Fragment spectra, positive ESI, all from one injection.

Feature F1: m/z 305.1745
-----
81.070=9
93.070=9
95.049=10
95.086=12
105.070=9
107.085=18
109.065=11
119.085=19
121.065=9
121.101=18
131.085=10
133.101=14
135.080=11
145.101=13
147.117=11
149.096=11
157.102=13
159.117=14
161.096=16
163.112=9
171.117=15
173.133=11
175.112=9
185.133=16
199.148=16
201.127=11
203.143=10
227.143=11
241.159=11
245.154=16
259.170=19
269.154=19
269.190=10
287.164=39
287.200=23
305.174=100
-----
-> Ion formula C18H25O4+; adduct and structure open. Elutes at 7.9 min.
Fragment ions: 81.070: C6H9+; 93.070: C7H9+; 95.049: C6H7O+; 95.086: C7H11+; 105.070: C8H9+; 107.085: C8H11+; 109.065: C7H9O+; 119.085: C9H11+; 121.065: C8H9O+; 121.101: C9H13+; 131.085: C10H11+; 133.101: C10H13+; 135.080: C9H11O+; 145.101: C11H13+; 147.117: C11H15+; 149.096: C10H13O+; 157.102: C12H13+; 159.117: C12H15+; 161.096: C11H13O+; 163.112: C11H15O+; 171.117: C13H15+; 173.133: C13H17+; 175.112: C12H15O+; 185.133: C14H17+; 199.148: C15H19+; 201.127: C14H17O+; 203.143: C14H19O+; 227.143: C16H19O+; 241.159: C17H21O+; 245.154: C16H21O2+; 259.170: C17H23O2+; 269.154: C18H21O2+; 287.164: C18H23O3+; 305.174: precursor

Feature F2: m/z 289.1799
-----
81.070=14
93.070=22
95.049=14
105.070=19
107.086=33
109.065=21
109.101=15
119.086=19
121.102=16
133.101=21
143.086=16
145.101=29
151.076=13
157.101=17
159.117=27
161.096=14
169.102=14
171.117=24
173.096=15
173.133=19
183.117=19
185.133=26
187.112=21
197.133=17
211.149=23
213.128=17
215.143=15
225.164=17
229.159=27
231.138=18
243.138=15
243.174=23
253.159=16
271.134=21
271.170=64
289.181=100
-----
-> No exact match. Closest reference: Iloprost, CC#CCC(C)C(O)C=CC1C(O)CC2CC(=CCCCC(=O)O)CC21 ([M+H-H2O]+ 343.2268), shifted by -54.0470 (-C4H6). That gives C18H25O3+. The scaffold is a hypothesis. Elutes at 7.7 min.
Fragment ions: 81.070: C6H9+; 93.070: C7H9+; 95.049: C6H7O+; 105.070: C8H9+; 107.086: C8H11+; 109.065: C7H9O+; 109.101: C8H13+; 119.086: C9H11+; 121.102: C9H13+; 133.101: C10H13+; 143.086: C11H11+; 145.101: C11H13+; 151.076: C9H11O2+; 157.101: C12H13+; 159.117: C12H15+; 161.096: C11H13O+; 169.102: C13H13+; 171.117: C13H15+; 173.096: C12H13O+; 183.117: C14H15+; 185.133: C14H17+; 187.112: C13H15O+; 197.133: C15H17+; 211.149: C16H19+; 225.164: C17H21+; 231.138: C15H19O2+; 253.159: C18H21O+; 271.170: C18H23O2+; 289.181: precursor

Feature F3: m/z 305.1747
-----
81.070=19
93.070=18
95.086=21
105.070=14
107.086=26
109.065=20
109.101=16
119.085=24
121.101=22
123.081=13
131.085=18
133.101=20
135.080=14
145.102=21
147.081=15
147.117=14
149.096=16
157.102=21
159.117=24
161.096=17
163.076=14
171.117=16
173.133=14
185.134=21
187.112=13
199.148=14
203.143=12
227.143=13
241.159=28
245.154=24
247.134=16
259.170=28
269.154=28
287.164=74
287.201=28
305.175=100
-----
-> Ion formula C18H25O4+; adduct and structure open. Elutes at 7.7 min.
Fragment ions: 81.070: C6H9+; 93.070: C7H9+; 95.086: C7H11+; 105.070: C8H9+; 107.086: C8H11+; 109.065: C7H9O+; 109.101: C8H13+; 119.085: C9H11+; 121.101: C9H13+; 123.081: C8H11O+; 131.085: C10H11+; 133.101: C10H13+; 135.080: C9H11O+; 145.102: C11H13+; 147.081: C10H11O+; 147.117: C11H15+; 149.096: C10H13O+; 157.102: C12H13+; 159.117: C12H15+; 161.096: C11H13O+; 163.076: C10H11O2+; 171.117: C13H15+; 173.133: C13H17+; 187.112: C13H15O+; 199.148: C15H19+; 203.143: C14H19O+; 227.143: C16H19O+; 241.159: C17H21O+; 245.154: C16H21O2+; 247.134: C15H19O3+; 259.170: C17H23O2+; 269.154: C18H21O2+; 287.164: C18H23O3+; 305.175: precursor

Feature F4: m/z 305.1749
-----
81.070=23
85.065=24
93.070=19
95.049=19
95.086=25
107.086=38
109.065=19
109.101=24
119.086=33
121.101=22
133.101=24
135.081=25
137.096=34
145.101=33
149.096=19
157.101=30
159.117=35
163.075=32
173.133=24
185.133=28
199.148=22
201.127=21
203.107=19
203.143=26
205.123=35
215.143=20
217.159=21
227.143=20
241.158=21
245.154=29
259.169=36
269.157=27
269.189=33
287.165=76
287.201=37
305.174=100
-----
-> Ion formula C18H25O4+; adduct and structure open. Elutes at 7.8 min.
Fragment ions: 81.070: C6H9+; 85.065: C5H9O+; 93.070: C7H9+; 95.049: C6H7O+; 95.086: C7H11+; 107.086: C8H11+; 109.065: C7H9O+; 109.101: C8H13+; 119.086: C9H11+; 121.101: C9H13+; 133.101: C10H13+; 135.081: C9H11O+; 137.096: C9H13O+; 145.101: C11H13+; 149.096: C10H13O+; 157.101: C12H13+; 159.117: C12H15+; 163.075: C10H11O2+; 173.133: C13H17+; 185.133: C14H17+; 199.148: C15H19+; 201.127: C14H17O+; 203.107: C13H15O2+; 203.143: C14H19O+; 205.123: C13H17O2+; 215.143: C15H19O+; 217.159: C15H21O+; 227.143: C16H19O+; 241.158: C17H21O+; 245.154: C16H21O2+; 259.169: C17H23O2+; 287.165: C18H23O3+; 305.174: precursor

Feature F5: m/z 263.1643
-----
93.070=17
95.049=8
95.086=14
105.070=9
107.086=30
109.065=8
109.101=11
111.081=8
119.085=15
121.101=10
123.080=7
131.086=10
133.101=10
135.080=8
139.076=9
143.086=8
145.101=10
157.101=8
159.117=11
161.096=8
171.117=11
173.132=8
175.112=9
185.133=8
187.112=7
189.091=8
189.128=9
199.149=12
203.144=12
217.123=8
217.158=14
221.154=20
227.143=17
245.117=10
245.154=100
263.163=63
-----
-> Ion formula C16H23O3+; adduct and structure open. Elutes at 7.8 min.
Fragment ions: 93.070: C7H9+; 95.049: C6H7O+; 95.086: C7H11+; 105.070: C8H9+; 107.086: C8H11+; 109.065: C7H9O+; 109.101: C8H13+; 111.081: C7H11O+; 119.085: C9H11+; 121.101: C9H13+; 123.080: C8H11O+; 131.086: C10H11+; 133.101: C10H13+; 135.080: C9H11O+; 139.076: C8H11O2+; 143.086: C11H11+; 145.101: C11H13+; 157.101: C12H13+; 159.117: C12H15+; 161.096: C11H13O+; 171.117: C13H15+; 173.132: C13H17+; 175.112: C12H15O+; 185.133: C14H17+; 187.112: C13H15O+; 189.091: C12H13O2+; 189.128: C13H17O+; 199.149: C15H19+; 203.144: C14H19O+; 217.123: C14H17O2+; 217.158: C15H21O+; 221.154: C14H21O2+; 227.143: C16H19O+; 245.154: C16H21O2+; 263.163: precursor

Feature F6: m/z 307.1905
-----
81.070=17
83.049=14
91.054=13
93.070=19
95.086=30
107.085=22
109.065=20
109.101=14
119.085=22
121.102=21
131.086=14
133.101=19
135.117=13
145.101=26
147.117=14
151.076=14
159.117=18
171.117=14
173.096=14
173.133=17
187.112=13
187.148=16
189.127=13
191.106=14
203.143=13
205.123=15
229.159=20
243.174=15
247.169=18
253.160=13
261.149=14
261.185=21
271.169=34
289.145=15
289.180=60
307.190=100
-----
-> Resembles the [M+H]+ spectrum of parthenolide (C=C1C(=O)OC2C1CCC(C)=CCCC1(C)OC21, m/z 249.1485); the precursor differs by +C3H6O. So [M+H]+ of C18H26O4. The scaffold is a hypothesis. Elutes at 7.7 min.
Fragment ions: 81.070: C6H9+; 91.054: C7H7+; 93.070: C7H9+; 95.086: C7H11+; 107.085: C8H11+; 109.065: C7H9O+; 109.101: C8H13+; 119.085: C9H11+; 121.102: C9H13+; 131.086: C10H11+; 133.101: C10H13+; 145.101: C11H13+; 147.117: C11H15+; 151.076: C9H11O2+; 159.117: C12H15+; 171.117: C13H15+; 173.096: C12H13O+; 187.112: C13H15O+; 187.148: C14H19+; 189.127: C13H17O+; 191.106: C12H15O2+; 203.143: C14H19O+; 205.123: C13H17O2+; 229.159: C16H21O+; 243.174: C17H23O+; 247.169: C16H23O2+; 261.149: C16H21O3+; 261.185: C17H25O2+; 271.169: C18H23O2+; 289.180: C18H25O3+; 307.190: precursor

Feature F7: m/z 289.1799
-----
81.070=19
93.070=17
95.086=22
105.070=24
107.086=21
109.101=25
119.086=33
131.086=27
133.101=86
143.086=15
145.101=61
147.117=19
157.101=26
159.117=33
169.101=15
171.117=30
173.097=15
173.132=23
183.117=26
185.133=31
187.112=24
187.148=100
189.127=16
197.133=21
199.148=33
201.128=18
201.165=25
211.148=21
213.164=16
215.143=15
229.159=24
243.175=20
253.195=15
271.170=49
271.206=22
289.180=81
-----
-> Ion formula C18H25O3+; adduct and structure open. Elutes at 7.8 min.
Fragment ions: 81.070: C6H9+; 93.070: C7H9+; 95.086: C7H11+; 105.070: C8H9+; 107.086: C8H11+; 109.101: C8H13+; 119.086: C9H11+; 131.086: C10H11+; 133.101: C10H13+; 143.086: C11H11+; 145.101: C11H13+; 147.117: C11H15+; 157.101: C12H13+; 159.117: C12H15+; 169.101: C13H13+; 171.117: C13H15+; 173.097: C12H13O+; 173.132: C13H17+; 183.117: C14H15+; 185.133: C14H17+; 187.112: C13H15O+; 187.148: C14H19+; 189.127: C13H17O+; 197.133: C15H17+; 199.148: C15H19+; 201.128: C14H17O+; 201.165: C15H21+; 211.148: C16H19+; 213.164: C16H21+; 215.143: C15H19O+; 229.159: C16H21O+; 243.175: C17H23O+; 271.170: C18H23O2+; 289.180: precursor

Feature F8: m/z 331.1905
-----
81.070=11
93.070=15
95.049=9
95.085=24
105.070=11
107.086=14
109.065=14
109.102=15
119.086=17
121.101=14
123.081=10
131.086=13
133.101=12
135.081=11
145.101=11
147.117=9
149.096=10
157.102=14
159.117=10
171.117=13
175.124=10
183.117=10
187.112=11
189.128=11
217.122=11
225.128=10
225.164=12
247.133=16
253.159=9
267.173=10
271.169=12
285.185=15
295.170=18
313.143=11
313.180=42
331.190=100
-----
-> Ion formula C20H27O4+; adduct and structure open. Elutes at 7.7 min.
Fragment ions: 81.070: C6H9+; 93.070: C7H9+; 95.049: C6H7O+; 95.085: C7H11+; 105.070: C8H9+; 107.086: C8H11+; 109.065: C7H9O+; 109.102: C8H13+; 119.086: C9H11+; 121.101: C9H13+; 123.081: C8H11O+; 131.086: C10H11+; 133.101: C10H13+; 135.081: C9H11O+; 145.101: C11H13+; 147.117: C11H15+; 149.096: C10H13O+; 157.102: C12H13+; 159.117: C12H15+; 171.117: C13H15+; 183.117: C14H15+; 187.112: C13H15O+; 189.128: C13H17O+; 217.122: C14H17O2+; 225.128: C16H17O+; 225.164: C17H21+; 247.133: C15H19O3+; 253.159: C18H21O+; 271.169: C18H23O2+; 285.185: C19H25O2+; 295.170: C20H23O2+; 313.180: C20H25O3+; 331.190: precursor

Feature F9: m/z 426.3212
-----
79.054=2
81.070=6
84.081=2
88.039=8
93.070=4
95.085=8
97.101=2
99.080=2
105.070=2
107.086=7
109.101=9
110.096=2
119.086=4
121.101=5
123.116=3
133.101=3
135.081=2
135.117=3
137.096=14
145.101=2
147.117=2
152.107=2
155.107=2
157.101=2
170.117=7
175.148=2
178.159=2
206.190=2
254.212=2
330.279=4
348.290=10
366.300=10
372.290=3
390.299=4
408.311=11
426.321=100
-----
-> Ion formula C24H44NO5+; adduct and structure open. Elutes at 7.9 min.
Fragment ions: 79.054: C6H7+; 81.070: C6H9+; 84.081: C5H10N+; 88.039: C3H6NO2+; 93.070: C7H9+; 95.085: C7H11+; 97.101: C7H13+; 99.080: C6H11O+; 105.070: C8H9+; 107.086: C8H11+; 109.101: C8H13+; 110.096: C7H12N+; 119.086: C9H11+; 121.101: C9H13+; 123.116: C9H15+; 133.101: C10H13+; 135.081: C9H11O+; 135.117: C10H15+; 137.096: C9H13O+; 145.101: C11H13+; 147.117: C11H15+; 152.107: C9H14NO+; 155.107: C9H15O2+; 157.101: C12H13+; 170.117: C9H16NO2+; 175.148: C13H19+; 178.159: C12H20N+; 206.190: C14H24N+; 254.212: C15H28NO2+; 330.279: C22H36NO+; 348.290: C22H38NO2+; 366.300: C22H40NO3+; 372.290: C24H38NO2+; 390.299: C24H40NO3+; 408.311: C24H42NO4+; 426.321: precursor

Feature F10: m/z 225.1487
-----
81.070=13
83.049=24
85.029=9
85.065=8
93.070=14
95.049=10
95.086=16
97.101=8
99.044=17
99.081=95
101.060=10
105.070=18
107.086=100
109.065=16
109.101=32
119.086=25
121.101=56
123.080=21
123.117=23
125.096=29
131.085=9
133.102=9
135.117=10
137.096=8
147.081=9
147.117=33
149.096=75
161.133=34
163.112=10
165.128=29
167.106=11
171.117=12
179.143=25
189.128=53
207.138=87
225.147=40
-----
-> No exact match. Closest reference: 7-methylidene-10-oxo-4-propan-2-ylundec-5-enoic acid, C=C(C=CC(CCC(=O)O)C(C)C)CCC(C)=O ([M+H]+ 253.1798), shifted by -28.0313 (-C2H4). That gives C13H20O3 ([M+H]+). The link is tentative. Elutes at 7.7 min.
Fragment ions: 81.070: C6H9+; 83.049: C5H7O+; 85.065: C5H9O+; 93.070: C7H9+; 95.049: C6H7O+; 95.086: C7H11+; 99.044: C5H7O2+; 99.081: C6H11O+; 101.060: C5H9O2+; 105.070: C8H9+; 107.086: C8H11+; 109.065: C7H9O+; 109.101: C8H13+; 119.086: C9H11+; 121.101: C9H13+; 123.080: C8H11O+; 131.085: C10H11+; 133.102: C10H13+; 135.117: C10H15+; 137.096: C9H13O+; 147.081: C10H11O+; 147.117: C11H15+; 149.096: C10H13O+; 161.133: C12H17+; 165.128: C11H17O+; 167.106: C10H15O2+; 171.117: C13H15+; 189.128: C13H17O+; 207.138: C13H19O2+; 225.147: precursor

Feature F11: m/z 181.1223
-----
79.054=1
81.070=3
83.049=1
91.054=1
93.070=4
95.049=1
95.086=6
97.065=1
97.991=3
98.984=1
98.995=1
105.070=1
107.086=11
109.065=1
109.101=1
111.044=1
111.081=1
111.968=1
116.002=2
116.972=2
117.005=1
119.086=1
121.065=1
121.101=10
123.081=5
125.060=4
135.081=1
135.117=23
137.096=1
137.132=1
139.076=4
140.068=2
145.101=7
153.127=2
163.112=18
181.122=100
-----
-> Level 2: Dihydroactinidiolide | C11H16O2 | [M+H]+ | CC1(C)CCCC2(C)OC(=O)C=C12. Compound class: Organoheterocyclic compounds > Benzofurans. Elutes at 7.8 min.
Fragment ions: 79.054: C6H7+; 81.070: C6H9+; 91.054: C7H7+; 93.070: C7H9+; 95.086: C7H11+; 97.065: C6H9O+; 105.070: C8H9+; 107.086: C8H11+; 109.101: C8H13+; 111.044: C6H7O2+; 119.086: C9H11+; 121.065: C8H9O+; 121.101: C9H13+; 123.081: C8H11O+; 125.060: C7H9O2+; 135.117: C10H15+; 137.132: C10H17+; 139.076: C8H11O2+; 145.101: C11H13+; 153.127: C10H17O+; 163.112: C11H15O+; 181.122: precursor

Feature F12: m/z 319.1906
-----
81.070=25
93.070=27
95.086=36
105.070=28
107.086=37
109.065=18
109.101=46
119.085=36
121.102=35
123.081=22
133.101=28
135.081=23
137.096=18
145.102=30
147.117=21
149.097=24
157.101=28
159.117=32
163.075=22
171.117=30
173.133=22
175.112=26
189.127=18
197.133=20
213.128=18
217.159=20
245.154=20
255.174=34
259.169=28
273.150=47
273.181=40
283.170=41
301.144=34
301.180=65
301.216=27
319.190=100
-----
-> Ion formula C19H27O4+; adduct and structure open. Elutes at 7.9 min.
Fragment ions: 81.070: C6H9+; 93.070: C7H9+; 95.086: C7H11+; 105.070: C8H9+; 107.086: C8H11+; 109.065: C7H9O+; 109.101: C8H13+; 119.085: C9H11+; 121.102: C9H13+; 123.081: C8H11O+; 133.101: C10H13+; 135.081: C9H11O+; 137.096: C9H13O+; 145.102: C11H13+; 147.117: C11H15+; 149.097: C10H13O+; 157.101: C12H13+; 159.117: C12H15+; 163.075: C10H11O2+; 171.117: C13H15+; 173.133: C13H17+; 175.112: C12H15O+; 189.127: C13H17O+; 197.133: C15H17+; 213.128: C15H17O+; 217.159: C15H21O+; 245.154: C16H21O2+; 255.174: C18H23O+; 259.169: C17H23O2+; 283.170: C19H23O2+; 301.180: C19H25O3+; 319.190: precursor

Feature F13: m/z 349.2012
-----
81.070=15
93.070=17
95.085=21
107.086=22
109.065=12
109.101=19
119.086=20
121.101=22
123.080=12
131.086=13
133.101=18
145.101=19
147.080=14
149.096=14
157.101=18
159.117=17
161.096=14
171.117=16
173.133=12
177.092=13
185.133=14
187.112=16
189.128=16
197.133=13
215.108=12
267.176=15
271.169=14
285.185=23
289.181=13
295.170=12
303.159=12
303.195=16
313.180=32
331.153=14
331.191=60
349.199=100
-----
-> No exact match. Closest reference: 3,8,12,16-tetramethyl-7,18-dioxatricyclo[13.3.0.06,8]octadeca-2,11,15-trien-17-one, CC1=CCCC2(C)OC2CCC(C)=CC2OC(=O)C(C)=C2CC1 ([M+H]+ 317.2111), shifted by +31.9898 (+O2). Likely C20H28O5, observed as [M+H]+. The link is tentative. Elutes at 7.7 min.
Fragment ions: 81.070: C6H9+; 93.070: C7H9+; 95.085: C7H11+; 107.086: C8H11+; 109.101: C8H13+; 119.086: C9H11+; 121.101: C9H13+; 131.086: C10H11+; 133.101: C10H13+; 145.101: C11H13+; 147.080: C10H11O+; 149.096: C10H13O+; 157.101: C12H13+; 159.117: C12H15+; 161.096: C11H13O+; 171.117: C13H15+; 173.133: C13H17+; 177.092: C11H13O2+; 185.133: C14H17+; 189.128: C13H17O+; 197.133: C15H17+; 285.185: C19H25O2+; 289.181: C18H25O3+; 295.170: C20H23O2+; 303.195: C19H27O3+; 313.180: C20H25O3+; 331.191: C20H27O4+; 349.199: precursor

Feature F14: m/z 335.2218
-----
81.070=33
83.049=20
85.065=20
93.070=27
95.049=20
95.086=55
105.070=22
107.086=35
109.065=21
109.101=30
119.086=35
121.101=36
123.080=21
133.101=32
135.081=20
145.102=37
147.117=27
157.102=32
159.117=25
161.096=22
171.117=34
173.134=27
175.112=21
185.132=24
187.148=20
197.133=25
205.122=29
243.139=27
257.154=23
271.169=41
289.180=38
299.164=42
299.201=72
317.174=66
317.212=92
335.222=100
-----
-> Ion formula C20H31O4+; adduct and structure open. Elutes at 7.7 min.
Fragment ions: 81.070: C6H9+; 83.049: C5H7O+; 85.065: C5H9O+; 93.070: C7H9+; 95.049: C6H7O+; 95.086: C7H11+; 105.070: C8H9+; 107.086: C8H11+; 109.065: C7H9O+; 109.101: C8H13+; 119.086: C9H11+; 121.101: C9H13+; 123.080: C8H11O+; 133.101: C10H13+; 135.081: C9H11O+; 145.102: C11H13+; 147.117: C11H15+; 157.102: C12H13+; 159.117: C12H15+; 161.096: C11H13O+; 171.117: C13H15+; 175.112: C12H15O+; 185.132: C14H17+; 187.148: C14H19+; 205.122: C13H17O2+; 257.154: C17H21O2+; 271.169: C18H23O2+; 289.180: C18H25O3+; 299.201: C20H27O2+; 317.212: C20H29O3+; 335.222: precursor

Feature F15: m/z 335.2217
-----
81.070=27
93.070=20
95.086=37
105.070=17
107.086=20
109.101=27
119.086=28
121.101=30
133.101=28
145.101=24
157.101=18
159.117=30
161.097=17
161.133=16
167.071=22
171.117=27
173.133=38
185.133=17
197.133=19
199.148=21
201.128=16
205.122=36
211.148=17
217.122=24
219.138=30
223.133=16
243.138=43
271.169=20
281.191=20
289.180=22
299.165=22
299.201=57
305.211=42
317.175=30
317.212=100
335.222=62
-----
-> C20H31O4+; most likely C20H30O4 as [M+H]+. No structure assigned. Elutes at 7.8 min.
Fragment ions: 81.070: C6H9+; 93.070: C7H9+; 95.086: C7H11+; 105.070: C8H9+; 107.086: C8H11+; 109.101: C8H13+; 119.086: C9H11+; 121.101: C9H13+; 133.101: C10H13+; 145.101: C11H13+; 157.101: C12H13+; 159.117: C12H15+; 161.097: C11H13O+; 161.133: C12H17+; 167.071: C9H11O3+; 171.117: C13H15+; 173.133: C13H17+; 185.133: C14H17+; 199.148: C15H19+; 201.128: C14H17O+; 205.122: C13H17O2+; 217.122: C14H17O2+; 219.138: C14H19O2+; 223.133: C13H19O3+; 271.169: C18H23O2+; 281.191: C20H25O+; 289.180: C18H25O3+; 299.201: C20H27O2+; 305.211: C19H29O3+; 317.212: C20H29O3+; 335.222: precursor

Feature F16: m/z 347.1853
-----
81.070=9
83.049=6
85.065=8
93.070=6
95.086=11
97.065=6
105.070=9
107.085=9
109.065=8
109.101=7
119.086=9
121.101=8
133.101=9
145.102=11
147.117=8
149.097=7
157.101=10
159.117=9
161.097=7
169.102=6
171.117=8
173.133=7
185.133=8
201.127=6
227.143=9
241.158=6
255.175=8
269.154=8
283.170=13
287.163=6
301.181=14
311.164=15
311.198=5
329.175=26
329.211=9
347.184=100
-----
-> Ion formula C20H27O5+; adduct and structure open. Elutes at 7.8 min.
Fragment ions: 81.070: C6H9+; 83.049: C5H7O+; 85.065: C5H9O+; 93.070: C7H9+; 95.086: C7H11+; 97.065: C6H9O+; 105.070: C8H9+; 107.085: C8H11+; 109.065: C7H9O+; 109.101: C8H13+; 119.086: C9H11+; 121.101: C9H13+; 133.101: C10H13+; 145.102: C11H13+; 147.117: C11H15+; 149.097: C10H13O+; 157.101: C12H13+; 159.117: C12H15+; 161.097: C11H13O+; 169.102: C13H13+; 171.117: C13H15+; 173.133: C13H17+; 185.133: C14H17+; 201.127: C14H17O+; 227.143: C16H19O+; 241.158: C17H21O+; 255.175: C18H23O+; 269.154: C18H21O2+; 283.170: C19H23O2+; 301.181: C19H25O3+; 311.164: C20H23O3+; 329.175: C20H25O4+; 347.184: precursor

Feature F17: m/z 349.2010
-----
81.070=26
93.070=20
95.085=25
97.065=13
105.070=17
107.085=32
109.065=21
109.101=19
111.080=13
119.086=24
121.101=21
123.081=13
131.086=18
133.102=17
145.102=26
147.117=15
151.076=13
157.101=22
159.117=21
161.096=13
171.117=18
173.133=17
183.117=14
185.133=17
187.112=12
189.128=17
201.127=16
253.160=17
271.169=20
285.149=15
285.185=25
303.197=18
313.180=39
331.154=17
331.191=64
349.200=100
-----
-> Ion formula C20H29O5+; adduct and structure open. Elutes at 7.8 min.
Fragment ions: 81.070: C6H9+; 93.070: C7H9+; 95.085: C7H11+; 97.065: C6H9O+; 105.070: C8H9+; 107.085: C8H11+; 109.065: C7H9O+; 109.101: C8H13+; 111.080: C7H11O+; 119.086: C9H11+; 121.101: C9H13+; 123.081: C8H11O+; 131.086: C10H11+; 133.102: C10H13+; 145.102: C11H13+; 147.117: C11H15+; 151.076: C9H11O2+; 157.101: C12H13+; 159.117: C12H15+; 161.096: C11H13O+; 171.117: C13H15+; 173.133: C13H17+; 183.117: C14H15+; 185.133: C14H17+; 187.112: C13H15O+; 189.128: C13H17O+; 201.127: C14H17O+; 253.160: C18H21O+; 271.169: C18H23O2+; 285.149: C18H21O3+; 285.185: C19H25O2+; 313.180: C20H25O3+; 331.191: C20H27O4+; 349.200: precursor

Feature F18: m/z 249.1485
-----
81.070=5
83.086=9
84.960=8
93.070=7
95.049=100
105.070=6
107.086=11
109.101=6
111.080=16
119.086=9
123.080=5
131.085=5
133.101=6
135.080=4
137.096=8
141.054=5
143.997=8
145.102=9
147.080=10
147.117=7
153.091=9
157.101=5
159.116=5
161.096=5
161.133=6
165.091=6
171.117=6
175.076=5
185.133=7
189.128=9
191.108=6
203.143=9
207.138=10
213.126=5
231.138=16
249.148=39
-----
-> Ion formula C15H21O3+; adduct and structure open. Elutes at 7.7 min.
Fragment ions: 81.070: C6H9+; 83.086: C6H11+; 93.070: C7H9+; 95.049: C6H7O+; 105.070: C8H9+; 107.086: C8H11+; 109.101: C8H13+; 111.080: C7H11O+; 119.086: C9H11+; 123.080: C8H11O+; 131.085: C10H11+; 133.101: C10H13+; 135.080: C9H11O+; 137.096: C9H13O+; 141.054: C7H9O3+; 145.102: C11H13+; 147.080: C10H11O+; 147.117: C11H15+; 153.091: C9H13O2+; 157.101: C12H13+; 159.116: C12H15+; 161.096: C11H13O+; 161.133: C12H17+; 165.091: C10H13O2+; 171.117: C13H15+; 175.076: C11H11O2+; 185.133: C14H17+; 189.128: C13H17O+; 203.143: C14H19O+; 207.138: C13H19O2+; 213.126: C15H17O+; 231.138: C15H19O2+; 249.148: precursor

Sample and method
Source given for the study: environmental samples
MS platform: Q Exactive
Sample: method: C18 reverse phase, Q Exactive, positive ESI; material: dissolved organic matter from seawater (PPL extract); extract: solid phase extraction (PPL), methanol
Title: Lab ETNP 2017 and 2018
